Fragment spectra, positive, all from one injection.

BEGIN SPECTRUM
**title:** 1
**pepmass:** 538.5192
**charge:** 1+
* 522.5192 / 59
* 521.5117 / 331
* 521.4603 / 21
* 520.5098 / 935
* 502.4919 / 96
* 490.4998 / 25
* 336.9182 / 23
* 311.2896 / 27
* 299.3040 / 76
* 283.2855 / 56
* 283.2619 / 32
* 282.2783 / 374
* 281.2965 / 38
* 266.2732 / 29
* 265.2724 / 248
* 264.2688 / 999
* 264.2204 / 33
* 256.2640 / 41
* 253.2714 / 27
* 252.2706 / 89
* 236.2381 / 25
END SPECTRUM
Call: Level 3: Cer 18:1;O2/16:0 | C34H67NO3 | [M+H]+. Double-bond positions are not determined. Retention time: 9.7 min.
Assigned peaks: 252.2706: C17H34N+ | 256.2640: C16H34NO+ | 264.2688: C18H34N+ | 282.2783: C18H36NO+ | 520.5098: C34H66NO2+ loss of H2O

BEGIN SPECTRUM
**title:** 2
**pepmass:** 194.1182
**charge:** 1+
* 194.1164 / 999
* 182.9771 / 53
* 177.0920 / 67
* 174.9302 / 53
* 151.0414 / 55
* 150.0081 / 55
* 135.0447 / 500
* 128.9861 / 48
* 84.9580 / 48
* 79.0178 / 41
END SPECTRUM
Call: Ion formula C11H16NO2+; adduct and structure open. Confidence 0.98. Retention time: 0.5 min.
Assigned peaks: 79.0178: C5H3O+ | 135.0447: C8H7O2+ loss of C3H9N | 177.0920: C11H13O2+ loss of NH3 | 194.1164: precursor

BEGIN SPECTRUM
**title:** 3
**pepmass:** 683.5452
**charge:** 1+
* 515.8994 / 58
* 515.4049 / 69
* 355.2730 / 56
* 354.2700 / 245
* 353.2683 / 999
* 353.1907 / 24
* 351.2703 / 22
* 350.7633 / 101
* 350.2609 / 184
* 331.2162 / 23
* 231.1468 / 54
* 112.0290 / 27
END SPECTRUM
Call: Ion formula C38H76NaO8+; adduct and structure open. Confidence 0.99. Retention time: 6.9 min.

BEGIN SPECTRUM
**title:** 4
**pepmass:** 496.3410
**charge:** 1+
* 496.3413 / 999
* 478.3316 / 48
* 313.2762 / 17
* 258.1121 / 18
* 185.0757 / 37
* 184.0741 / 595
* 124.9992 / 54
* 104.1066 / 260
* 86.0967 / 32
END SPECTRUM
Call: Lipid: LPC 16:0 (C24H50NO7P, [M+H]+). Retention time: 6.1 min.
Assigned peaks: 86.0967: C5H12N+ | 104.1066: C5H14NO+ | 124.9992: C2H6O4P+ | 184.0741: C5H15NO4P+ | 478.3316: C24H49NO6P+ loss of H2O | 496.3413: precursor

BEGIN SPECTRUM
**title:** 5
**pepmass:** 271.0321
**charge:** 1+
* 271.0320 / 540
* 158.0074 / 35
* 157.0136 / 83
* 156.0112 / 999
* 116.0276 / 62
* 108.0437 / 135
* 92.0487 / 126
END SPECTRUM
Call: Neutral formula C9H10N4O2S2 ([M+H]+); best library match sulfamethizole, SMILES Cc1nnc(NS(=O)(=O)c2ccc(N)cc2)s1. Compound class: Benzene and substituted derivatives. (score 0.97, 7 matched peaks). Retention time: 2.2 min.
Assigned peaks: 92.0487: C6H6N+ (piece *c1ccc(N)cc1) | 108.0437: C6H6NO+ | 116.0276: C3H6N3S+ | 156.0112: C6H6NO2S+ (piece *S(=O)(=O)c1ccc(N)cc1) | 271.0320: precursor

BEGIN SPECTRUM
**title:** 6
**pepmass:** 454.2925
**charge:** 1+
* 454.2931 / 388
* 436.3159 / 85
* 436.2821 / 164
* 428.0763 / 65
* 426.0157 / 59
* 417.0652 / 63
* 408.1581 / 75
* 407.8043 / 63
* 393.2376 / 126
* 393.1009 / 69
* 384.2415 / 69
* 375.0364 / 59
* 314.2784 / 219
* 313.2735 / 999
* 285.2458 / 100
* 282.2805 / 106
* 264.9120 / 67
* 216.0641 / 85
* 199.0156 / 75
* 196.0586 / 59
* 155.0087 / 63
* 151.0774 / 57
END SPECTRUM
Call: lysophosphatidylethanolamine; LPE 16:0; C21H44NO7P; [M+H]+. Retention time: 5.9 min.
Assigned peaks: 199.0156: C8H8O4P+ | 282.2805: C18H36NO+ | 313.2735: C19H37O3+ | 393.2376: C19H38O6P+ loss of C2H7NO | 436.2821: C21H43NO6P+ loss of H2O | 454.2931: precursor

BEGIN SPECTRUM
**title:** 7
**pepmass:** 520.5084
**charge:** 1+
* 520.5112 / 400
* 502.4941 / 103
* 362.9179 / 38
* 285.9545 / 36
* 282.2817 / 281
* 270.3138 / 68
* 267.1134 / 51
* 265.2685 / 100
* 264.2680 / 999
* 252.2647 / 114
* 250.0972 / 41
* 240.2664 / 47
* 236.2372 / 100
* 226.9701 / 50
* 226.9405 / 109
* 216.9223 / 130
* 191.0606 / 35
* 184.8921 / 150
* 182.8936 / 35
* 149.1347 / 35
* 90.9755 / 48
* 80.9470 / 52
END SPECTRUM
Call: Ion formula C34H66NO2+; adduct and structure open. Class: Sphingolipids. Confidence 1.00. Retention time: 9.7 min.
Assigned peaks: 236.2372: C16H30N+ | 264.2680: C18H34N+ | 270.3138: C18H40N+ | 520.5112: precursor

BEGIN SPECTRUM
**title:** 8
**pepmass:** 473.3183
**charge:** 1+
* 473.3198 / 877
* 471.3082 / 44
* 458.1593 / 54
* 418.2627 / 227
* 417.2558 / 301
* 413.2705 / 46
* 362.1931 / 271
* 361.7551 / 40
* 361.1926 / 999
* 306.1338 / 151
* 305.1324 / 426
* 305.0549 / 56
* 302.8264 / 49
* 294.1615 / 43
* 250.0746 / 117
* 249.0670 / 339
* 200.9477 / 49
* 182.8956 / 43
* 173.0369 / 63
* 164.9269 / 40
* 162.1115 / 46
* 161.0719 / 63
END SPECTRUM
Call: Likely formula C29H45O3P ([M+H]+, ion C29H46O3P+). Class: Benzene and substituted derivatives. Confidence 0.90. Retention time: 8.2 min.
Assigned peaks: 173.0369: C7H10O3P+ | 249.0670: C13H14O3P+ | 305.1324: C17H22O3P+ | 361.1926: C21H30O3P+ | 417.2558: C25H38O3P+ loss of C4H8 | 473.3198: precursor
Chance of each structure for C29H45O3P [M+H]+: CC(C)(C)c1ccc(OP(C)(=O)Oc2ccc(C(C)(C)C)cc2C(C)(C)C)c(C(C)(C)C)c1 (25%) | bis(2,4-ditert-butylphenyl) methyl phosphite, COP(Oc1ccc(C(C)(C)C)cc1C(C)(C)C)Oc1ccc(C(C)(C)C)cc1C(C)(C)C (14%) | Cc1cc(C(C)(C)C)c(OP(O)Oc2ccc(C(C)(C)C)cc2C(C)(C)C)c(C(C)(C)C)c1 (11%) | none of these (50%)

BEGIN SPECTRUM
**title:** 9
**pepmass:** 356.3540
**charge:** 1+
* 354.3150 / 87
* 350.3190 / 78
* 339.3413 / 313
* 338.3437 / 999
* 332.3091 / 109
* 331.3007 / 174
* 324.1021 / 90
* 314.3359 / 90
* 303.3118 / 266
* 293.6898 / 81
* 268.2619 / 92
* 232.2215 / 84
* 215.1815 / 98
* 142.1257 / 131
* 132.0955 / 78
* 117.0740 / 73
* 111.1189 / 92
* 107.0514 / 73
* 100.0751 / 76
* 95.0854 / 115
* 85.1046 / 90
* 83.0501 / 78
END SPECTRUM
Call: Ion formula C22H46NO2+; adduct and structure open. Confidence 0.95. Retention time: 7.0 min.
Assigned peaks: 83.0501: C5H7O+ | 95.0854: C7H11+ | 100.0751: C5H10NO+ | 268.2619: C17H34NO+ loss of C5H12O | 338.3437: C22H44NO+ loss of H2O

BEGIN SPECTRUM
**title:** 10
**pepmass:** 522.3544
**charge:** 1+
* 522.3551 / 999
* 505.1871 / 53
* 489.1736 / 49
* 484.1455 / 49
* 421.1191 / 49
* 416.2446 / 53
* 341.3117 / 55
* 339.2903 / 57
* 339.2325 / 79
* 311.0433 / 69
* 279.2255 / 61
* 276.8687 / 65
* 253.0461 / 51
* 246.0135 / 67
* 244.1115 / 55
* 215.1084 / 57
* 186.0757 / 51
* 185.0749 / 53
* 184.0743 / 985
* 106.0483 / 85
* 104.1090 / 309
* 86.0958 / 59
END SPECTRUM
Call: Ion formula C26H53NO7P+; adduct and structure open. Class: Glycerophospholipids. Confidence 0.99. Retention time: 6.3 min.
Assigned peaks: 86.0958: C5H12N+ | 186.0757: C8H12NO4+ | 215.1084: C14H15O2+ | 253.0461: C8H14O7P+ | 339.2903: C21H39O3+ | 522.3551: precursor

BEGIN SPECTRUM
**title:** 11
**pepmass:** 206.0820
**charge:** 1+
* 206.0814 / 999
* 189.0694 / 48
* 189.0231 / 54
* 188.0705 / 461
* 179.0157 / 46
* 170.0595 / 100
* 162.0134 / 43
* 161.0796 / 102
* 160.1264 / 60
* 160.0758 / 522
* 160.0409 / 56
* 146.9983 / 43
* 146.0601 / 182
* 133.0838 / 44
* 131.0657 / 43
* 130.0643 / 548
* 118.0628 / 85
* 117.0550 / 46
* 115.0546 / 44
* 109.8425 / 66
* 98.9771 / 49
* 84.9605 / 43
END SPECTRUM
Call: [M+H]+ of C11H11NO3. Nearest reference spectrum Indolelactic acid, O=C(O)C(O)Cc1c[nH]c2ccccc12; the fit is partial, so an isomer is as likely. Compound class: Indoles and derivatives. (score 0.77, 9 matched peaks). Retention time: 2.6 min.
Assigned peaks: 115.0546: C9H7+ loss of C2H5NO3 | 117.0550: C5H9O3+ loss of C6H3N | 130.0643: C9H8N+ loss of C2H4O3 | 146.0601: C9H8NO+ loss of C2H4O2 | 160.0758: C10H10NO+ loss of CH2O2 | 170.0595: C11H8NO+ loss of 2 H2O | 188.0705: C11H10NO2+ loss of H2O | 206.0814: precursor

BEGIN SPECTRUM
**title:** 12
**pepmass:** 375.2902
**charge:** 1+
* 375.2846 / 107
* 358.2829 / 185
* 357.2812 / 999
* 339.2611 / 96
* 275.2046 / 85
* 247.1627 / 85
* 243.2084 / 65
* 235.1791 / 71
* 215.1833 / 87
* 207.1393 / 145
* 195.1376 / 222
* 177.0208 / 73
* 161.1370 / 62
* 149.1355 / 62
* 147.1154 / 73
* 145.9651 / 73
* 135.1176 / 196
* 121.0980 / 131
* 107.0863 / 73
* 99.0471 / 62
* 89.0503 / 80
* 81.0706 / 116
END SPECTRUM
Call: Ion formula C24H39O3+; adduct and structure open. Class: Steroids and steroid derivatives. Confidence 1.00. Retention time: 5.2 min.
Assigned peaks: 81.0706: C6H9+ | 107.0863: C8H11+ | 135.1176: C10H15+ | 195.1376: C12H19O2+ | 207.1393: C13H19O2+ | 357.2812: C24H37O2+ loss of H2O

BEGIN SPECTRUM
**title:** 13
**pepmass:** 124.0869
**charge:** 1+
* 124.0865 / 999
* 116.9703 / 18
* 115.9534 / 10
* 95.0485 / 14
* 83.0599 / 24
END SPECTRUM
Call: Ion formula C6H10N3+; adduct and structure open. Confidence 0.98. Retention time: 8.5 min.
Assigned peaks: 83.0599: C4H7N2+ loss of C2H3N | 124.0865: precursor

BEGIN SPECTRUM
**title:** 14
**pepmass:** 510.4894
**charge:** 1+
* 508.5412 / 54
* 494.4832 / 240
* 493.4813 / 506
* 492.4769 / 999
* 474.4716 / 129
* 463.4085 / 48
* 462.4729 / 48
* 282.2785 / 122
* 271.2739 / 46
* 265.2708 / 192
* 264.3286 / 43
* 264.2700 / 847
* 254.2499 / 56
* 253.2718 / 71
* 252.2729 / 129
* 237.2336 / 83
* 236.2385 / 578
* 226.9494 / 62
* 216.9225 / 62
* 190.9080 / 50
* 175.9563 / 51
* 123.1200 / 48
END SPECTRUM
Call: Lipid: Cer 32:1;O2 (C32H63NO3, [M+H]+). Retention time: 9.2 min.
Assigned peaks: 236.2385: C16H30N+ | 254.2499: C16H32NO+ | 264.2700: C18H34N+ | 282.2785: C18H36NO+ | 492.4769: C32H62NO2+ loss of H2O

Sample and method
Organism: Homo sapiens
Instrument: impact
Preparation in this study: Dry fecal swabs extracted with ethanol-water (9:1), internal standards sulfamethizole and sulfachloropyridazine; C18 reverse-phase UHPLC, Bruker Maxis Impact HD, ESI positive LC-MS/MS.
Clinical group: healthy
Material: feces
Time: day 6
Extract: ethanol-water (9:1)
Method: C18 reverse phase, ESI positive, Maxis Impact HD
Title: Malawi Legume Study
Tags: Stool, metabolomics
